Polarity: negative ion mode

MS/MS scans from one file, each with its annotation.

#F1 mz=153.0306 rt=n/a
153.030:100[precursor] 110.025:85[C5H4NO2- (HNCO lost)] 112.956:51 82.030:22[C4H4NO- (C2HNO2 lost)] 78.959:7 72.059:7 125.853:6
Result: Likely formula C6H6N2O3 ([M-H]-, ion C6H5N2O3-).

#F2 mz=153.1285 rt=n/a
153.128:100[precursor] 111.081:33[C7H11O- (C3H6 lost)] 112.956:14 69.888:6 140.951:5 83.050:3[C5H7O- (C5H10 lost)] 61.988:1 69.034:1 59.904:1
Result: Likely formula C10H18O ([M-H]-, ion C10H17O-).
Candidates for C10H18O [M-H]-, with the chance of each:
  0.22 menthone, CC1CCC(C(C)C)C(=O)C1
  0.05 2-cyclopentylpent-4-en-2-ol, C=CCC(C)(O)C1CCCC1
  0.04 4-propan-2-ylhepta-1,6-dien-4-ol, C=CCC(O)(CC=C)C(C)C
  0.04 4-propylhepta-1,6-dien-4-ol, C=CCC(O)(CC=C)CCC
  0.65 none of these

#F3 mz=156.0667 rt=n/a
156.066:100[precursor] 112.077:77[C6H10NO- (CO2 lost)] 115.951:66 74.024:44[C2H4NO2- (C5H6O lost)] 96.046:30[C5H6NO- (C2H4O2 lost)] 70.009:24 70.048:19 114.951:14 110.060:11[C6H8NO- (CH2O2 lost)] 89.024:6[C3H5O3- (C4H5N lost)] 88.995:4 119.162:4 120.115:4 139.108:4 110.898:4 125.877:4
Result: The ion is C7H10NO3-.

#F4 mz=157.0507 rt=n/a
113.061:100[C6H9O2- (CO2 lost)] 59.013:9[C2H3O2- (C5H6O2 lost)] 70.046:4 116.948:3 89.024:3
Result: Likely formula C7H10O4 ([M-H]-, ion C7H9O4-).

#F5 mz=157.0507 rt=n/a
113.061:100[C6H9O2- (CO2 lost)] 157.051:27[precursor] 89.024:5[C3H5O3- (C4H4O lost)] 116.949:5 147.886:4 149.084:3 61.940:3
Result: Likely formula C7H10O4 ([M-H]-, ion C7H9O4-).
